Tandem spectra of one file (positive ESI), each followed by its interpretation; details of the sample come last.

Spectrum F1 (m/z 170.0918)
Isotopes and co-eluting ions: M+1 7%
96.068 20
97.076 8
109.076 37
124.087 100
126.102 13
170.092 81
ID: Level 2: 3-methylhistidine | C7H11N3O2 | [M+H]+ | O=C(O)C(N)Cc1cncn1C Regioisomers cannot be ruled out by MS2. Retention 6.0 min. CE 35.

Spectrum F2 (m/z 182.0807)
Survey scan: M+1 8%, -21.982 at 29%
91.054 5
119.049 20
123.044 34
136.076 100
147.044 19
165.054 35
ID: [M+H]+, C9H11NO3, NC(Cc1ccc(O)cc1)C(=O)O, Tyrosine [level 2] A positional isomer or stereoisomer could give the same spectrum. Retention 5.7 min. CE 35.

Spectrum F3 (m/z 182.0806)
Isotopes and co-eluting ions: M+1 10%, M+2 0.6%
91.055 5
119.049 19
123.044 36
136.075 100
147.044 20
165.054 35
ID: Assigned ions: 165.054 C9H9O3+, 147.044 C9H7O2+, 136.075 C8H10NO+, 123.044 C7H7O2+. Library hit: Tyrosine; C9H11NO3; [M+H]+; NC(Cc1ccc(O)cc1)C(=O)O. Retention 6.1 min. CE 35.

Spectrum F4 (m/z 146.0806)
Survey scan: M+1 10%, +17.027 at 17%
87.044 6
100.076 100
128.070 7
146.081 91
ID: C6H12NO3+; most likely C6H11NO3 as [M+H]+. No structure assigned. Class: Carboxylic acids and derivatives. Retention 6.1 min. CE 35.
Structure candidates for C6H11NO3 [M+H]+, most likely first: CN1CC(O)CC1C(=O)O (0.30) | O=C(O)C1CCC(O)CN1 (0.09) | none of these (0.61)

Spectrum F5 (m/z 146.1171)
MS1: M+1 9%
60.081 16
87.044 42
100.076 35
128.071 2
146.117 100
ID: Assigned ions: 100.076 C5H10NO+, 87.044 C4H7O2+, 60.081 C3H10N+. Composition C7H16NO2+; not identified further. Retention 6.3 min. CE 35.

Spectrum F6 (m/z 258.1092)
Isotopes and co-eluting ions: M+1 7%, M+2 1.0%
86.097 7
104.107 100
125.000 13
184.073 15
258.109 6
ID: Level 2: Glycero-3-phosphocholine | C8H20NO6P | [M+H]+ | P(=O)([O-])(OCC[N+](C)(C)C)OCC(O)CO No standard was run, so an isomer is possible. (Lipids and lipid-like molecules / Glycerophospholipids). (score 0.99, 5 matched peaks). Retention 6.9 min. CE 35.

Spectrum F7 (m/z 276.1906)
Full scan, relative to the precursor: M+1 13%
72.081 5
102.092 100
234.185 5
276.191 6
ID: C12H26N3O4+; most likely C12H25N3O4 as [M+H]+. No structure assigned. Class: Carboxylic acids and derivatives. Retention 6.9 min. CE 35.

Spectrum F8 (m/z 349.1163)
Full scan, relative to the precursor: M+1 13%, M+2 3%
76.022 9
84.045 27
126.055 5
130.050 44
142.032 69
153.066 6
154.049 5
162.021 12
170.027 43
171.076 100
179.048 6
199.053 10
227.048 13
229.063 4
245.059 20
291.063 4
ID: C12H21N4O6S+; most likely C12H20N4O6S as [M+H]+. No structure assigned. Retention 6.6 min. CE 35.

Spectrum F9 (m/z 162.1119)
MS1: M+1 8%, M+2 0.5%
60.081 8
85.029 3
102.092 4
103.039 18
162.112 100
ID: Main product ions: 103.039 C4H7O3+, 102.092 C5H12NO+, 85.029 C4H5O2+, 60.081 C3H10N+. Composition C7H16NO3+; not identified further. Retention 6.3 min. CE 35.

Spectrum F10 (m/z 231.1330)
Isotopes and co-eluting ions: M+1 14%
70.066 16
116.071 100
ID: Fragment formulas: 116.071 C5H10NO2+, 70.066 C4H8N+. Composition C10H19N2O4+; not identified further. Class: Carboxylic acids and derivatives. Retention 5.9 min. CE 35.

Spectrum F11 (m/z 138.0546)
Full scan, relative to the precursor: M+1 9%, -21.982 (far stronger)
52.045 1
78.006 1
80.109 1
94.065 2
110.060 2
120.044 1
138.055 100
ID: Fragments: 120.044 C7H6NO+, 110.060 C6H8NO+, 94.065 C6H8N+. Composition C7H8NO2+; not identified further. Retention 5.6 min. CE 35.

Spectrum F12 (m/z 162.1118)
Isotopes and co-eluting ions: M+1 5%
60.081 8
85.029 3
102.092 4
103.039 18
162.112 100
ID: Composition C7H16NO3+; not identified further. Retention 6.0 min. CE 35.

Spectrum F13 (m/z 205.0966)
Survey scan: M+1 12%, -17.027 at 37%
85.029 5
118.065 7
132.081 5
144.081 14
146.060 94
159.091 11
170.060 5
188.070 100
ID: Fragment formulas: 188.070 C11H10NO2+, 146.060 C9H8NO+. Tryptophan, C11H12N2O2, [M+H]+, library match (level 2). SMILES NC(Cc1c[nH]c2ccccc12)C(=O)O The isomer O=C(O)CNCc1c[nH]c2ccccc12 fits about as well. (Indoles and derivatives). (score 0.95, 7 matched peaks). Retention 5.5 min. CE 35.

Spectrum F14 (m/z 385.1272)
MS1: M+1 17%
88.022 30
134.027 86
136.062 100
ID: [M+H]+ of C14H20N6O5S: S-adenosylhomocysteine, Nc1ncnc2c1ncn2C1OC(CSCCC(N)C(=O)O)C(O)C1O. Class: 5'-deoxyribonucleosides. Retention 6.2 min. CE 40.
Structure candidates for C14H20N6O5S [M+H]+, most likely first: S-adenosylhomocysteine, Nc1ncnc2c1ncn2C1OC(CSCCC(N)C(=O)O)C(O)C1O (0.91) | none of these (0.09)

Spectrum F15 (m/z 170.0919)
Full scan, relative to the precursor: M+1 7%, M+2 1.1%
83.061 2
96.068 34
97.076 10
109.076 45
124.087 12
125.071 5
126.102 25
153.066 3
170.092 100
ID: Main product ions: 153.066 C7H9N2O2+, 126.102 C6H12N3+, 125.071 C6H9N2O+, 124.087 C6H10N3+, 109.076 C6H9N2+, 97.076 C5H9N2+. Neutral formula C7H11N3O2 ([M+H]+); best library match 3-methylhistidine, SMILES Cn1cncc1CC(N)C(=O)O. Could also be 1-Methyl-L-histidine (Cn1cnc(CC(N)C(=O)O)c1). Belongs to Organic acids and derivatives / Carboxylic acids and derivatives. Retention 5.6 min. CE 35.

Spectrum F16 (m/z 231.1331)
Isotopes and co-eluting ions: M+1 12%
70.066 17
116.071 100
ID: Composition C10H19N2O4+; not identified further. Class: Carboxylic acids and derivatives. Retention 6.2 min. CE 35.

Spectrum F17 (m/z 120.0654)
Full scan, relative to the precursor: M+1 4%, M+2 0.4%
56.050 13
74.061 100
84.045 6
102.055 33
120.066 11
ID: Fragment formulas: 102.055 C4H8NO2+, 84.045 C4H6NO+, 74.061 C3H8NO+, 56.050 C3H6N+. C4H10NO3+; most likely C4H9NO3 as [M+H]+. No structure assigned. Retention 6.6 min. CE 35.
Structure candidates for C4H9NO3 [M+H]+, most likely first: threonine, CC(O)C(N)C(=O)O (0.16) | none of these (0.84)

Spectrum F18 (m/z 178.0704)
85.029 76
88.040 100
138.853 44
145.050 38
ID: Composition C6H12NO5+; not identified further. Retention 6.8 min. CE 35.

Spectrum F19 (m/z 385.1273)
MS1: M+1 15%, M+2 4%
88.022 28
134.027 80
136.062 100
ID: [M+H]+ of C14H20N6O5S: S-adenosylhomocysteine, Nc1ncnc2c1ncn2C1OC(CSCCC(N)C(=O)O)C(O)C1O. Class: 5'-deoxyribonucleosides. Retention 6.5 min. CE 40.
Structure candidates for C14H20N6O5S [M+H]+, most likely first: S-adenosylhomocysteine, Nc1ncnc2c1ncn2C1OC(CSCCC(N)C(=O)O)C(O)C1O (0.91) | none of these (0.09)

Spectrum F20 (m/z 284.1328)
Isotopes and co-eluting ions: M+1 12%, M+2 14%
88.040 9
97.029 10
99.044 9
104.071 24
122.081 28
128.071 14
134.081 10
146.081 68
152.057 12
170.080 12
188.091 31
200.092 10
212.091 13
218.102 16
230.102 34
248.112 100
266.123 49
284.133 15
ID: C10H21NO8, [M+H]+: O=CC(NCC(O)C(O)CO)C(O)C(O)C(O)CO or an isomer (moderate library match). Retention 6.4 min. CE 35.

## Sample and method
Organism or sample type: Mus musculus
Instrument: Thermo Q Exactive Orbitrap
Health: normal pregnancy (euglycemic)
Genotype: wild type dam
Material: fetal brain
Time: embryonic day 15
Treatment: 13C-glucose infusion of dam for 3 hours
Sample: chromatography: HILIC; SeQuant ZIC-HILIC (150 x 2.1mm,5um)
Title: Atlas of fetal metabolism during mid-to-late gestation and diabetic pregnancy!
